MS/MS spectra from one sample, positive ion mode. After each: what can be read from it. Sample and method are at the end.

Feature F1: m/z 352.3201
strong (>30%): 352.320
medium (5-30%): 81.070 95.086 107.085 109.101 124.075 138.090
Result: The ion is C22H42NO2+. It comes off at 16.7 min.

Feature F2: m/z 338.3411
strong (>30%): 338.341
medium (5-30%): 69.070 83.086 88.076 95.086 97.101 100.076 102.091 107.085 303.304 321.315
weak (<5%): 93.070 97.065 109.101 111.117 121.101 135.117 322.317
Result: Level 3: C22H43NO | [M+H]+ | FA 22:1 amide or isomer. Compound class: fatty acid amide. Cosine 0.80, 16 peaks. It comes off at 17.9 min.

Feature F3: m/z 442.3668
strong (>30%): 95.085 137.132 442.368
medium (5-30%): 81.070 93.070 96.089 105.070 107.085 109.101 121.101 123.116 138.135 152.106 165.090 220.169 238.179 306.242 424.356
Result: Ion C29H48NO2+, likely [M+H]+ of C29H47NO2; structure open. Likely class: Prenol lipids. It comes off at 17.8 min.

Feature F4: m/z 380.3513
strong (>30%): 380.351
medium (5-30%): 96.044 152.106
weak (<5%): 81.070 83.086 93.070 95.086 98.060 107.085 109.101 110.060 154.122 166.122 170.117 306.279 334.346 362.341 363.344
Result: The ion is C24H46NO2+. It comes off at 17.7 min.

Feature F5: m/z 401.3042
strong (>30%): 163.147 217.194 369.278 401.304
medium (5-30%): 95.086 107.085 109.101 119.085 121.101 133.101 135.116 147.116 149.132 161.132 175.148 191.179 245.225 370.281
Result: The ion is C26H41O3+. Likely class: Prenol lipids. It comes off at 16.9 min.

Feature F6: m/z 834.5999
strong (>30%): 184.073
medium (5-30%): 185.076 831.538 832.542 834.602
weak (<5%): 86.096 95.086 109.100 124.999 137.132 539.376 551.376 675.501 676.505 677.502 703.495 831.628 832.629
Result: [M+H]+ of PC 40:6, C48H84NO8P (rule-based lipid annotation). It comes off at 17.9 min.

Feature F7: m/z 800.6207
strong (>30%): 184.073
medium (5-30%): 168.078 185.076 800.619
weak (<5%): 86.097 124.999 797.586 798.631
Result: Ion C45H87NO8P+, likely [M+H]+ of C45H86NO8P; structure open. Likely class: Glycerophospholipids. It comes off at 24.6 min.

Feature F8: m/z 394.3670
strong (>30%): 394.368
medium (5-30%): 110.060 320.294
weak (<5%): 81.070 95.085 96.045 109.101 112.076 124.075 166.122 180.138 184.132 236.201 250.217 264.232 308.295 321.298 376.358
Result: The ion is C25H48NO2+. It comes off at 18.0 min.

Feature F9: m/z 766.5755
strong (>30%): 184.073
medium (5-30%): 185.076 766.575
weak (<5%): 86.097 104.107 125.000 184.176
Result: ether phosphatidylcholine; PC O-36:5; C44H80NO7P; [M+H]+. Only the total of carbons and double bonds is known. It comes off at 24.7 min.

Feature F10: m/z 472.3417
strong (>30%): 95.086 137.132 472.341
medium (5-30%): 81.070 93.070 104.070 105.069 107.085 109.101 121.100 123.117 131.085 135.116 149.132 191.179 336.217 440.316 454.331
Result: The ion is C29H46NO4+. It comes off at 16.6 min.

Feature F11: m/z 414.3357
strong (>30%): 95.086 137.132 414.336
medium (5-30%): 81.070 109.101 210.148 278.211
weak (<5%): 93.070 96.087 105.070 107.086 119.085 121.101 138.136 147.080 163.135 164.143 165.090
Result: Ion C27H44NO2+, likely [M+H]+ of C27H43NO2; structure open. Likely class: Prenol lipids. It comes off at 17.2 min.

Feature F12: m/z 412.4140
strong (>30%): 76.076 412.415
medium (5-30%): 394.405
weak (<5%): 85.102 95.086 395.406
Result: Ion C26H54NO2+, likely [M+H]+ of C26H53NO2; structure open. Likely class: Fatty Acyls. It comes off at 18.3 min.
Possible structures for C26H53NO2 [M+H]+ (probability): N-(3-hydroxypropyl)tricosanamide, CCCCCCCCCCCCCCCCCCCCCCC(=O)NCCCO (0.43); N-(2-hydroxypropyl)tricosanamide, CCCCCCCCCCCCCCCCCCCCCCC(=O)NCC(C)O (0.19); something else (0.38)

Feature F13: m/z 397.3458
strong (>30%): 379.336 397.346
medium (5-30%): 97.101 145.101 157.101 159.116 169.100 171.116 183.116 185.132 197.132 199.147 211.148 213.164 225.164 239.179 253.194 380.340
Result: The ion is C28H45O+. Likely class: Steroids and steroid derivatives. It comes off at 16.5 min.

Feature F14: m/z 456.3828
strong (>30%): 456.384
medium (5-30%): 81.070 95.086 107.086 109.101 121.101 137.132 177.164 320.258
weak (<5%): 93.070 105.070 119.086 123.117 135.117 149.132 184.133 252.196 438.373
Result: The ion is C30H50NO2+. Likely class: Prenol lipids. It comes off at 18.0 min.

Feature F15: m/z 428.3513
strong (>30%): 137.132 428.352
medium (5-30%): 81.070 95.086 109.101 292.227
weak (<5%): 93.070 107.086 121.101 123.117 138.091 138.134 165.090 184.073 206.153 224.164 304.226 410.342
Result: Ion C28H46NO2+, likely [M+H]+ of C28H45NO2; structure open. It comes off at 17.4 min.

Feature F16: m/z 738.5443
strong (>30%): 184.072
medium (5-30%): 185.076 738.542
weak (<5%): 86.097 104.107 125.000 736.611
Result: Lipid: PC O-34:5 (C42H76NO7P, [M+H]+). It comes off at 17.6 min.

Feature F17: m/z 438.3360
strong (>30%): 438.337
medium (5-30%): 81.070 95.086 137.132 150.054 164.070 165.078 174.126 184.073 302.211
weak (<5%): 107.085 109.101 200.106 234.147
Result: The ion is C29H44NO2+. It comes off at 17.4 min.

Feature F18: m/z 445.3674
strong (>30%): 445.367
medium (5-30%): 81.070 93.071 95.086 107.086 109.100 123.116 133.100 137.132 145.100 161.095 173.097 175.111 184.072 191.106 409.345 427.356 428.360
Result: The ion is C29H49O3+. It comes off at 17.1 min.

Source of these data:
Source: Tethya (sponge)
Material: frozen sponge tissue
Extract: dichloromethane-methanol (1:1)
Method: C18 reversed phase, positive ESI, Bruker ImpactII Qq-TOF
Setting: Solomon Islands
Dataset: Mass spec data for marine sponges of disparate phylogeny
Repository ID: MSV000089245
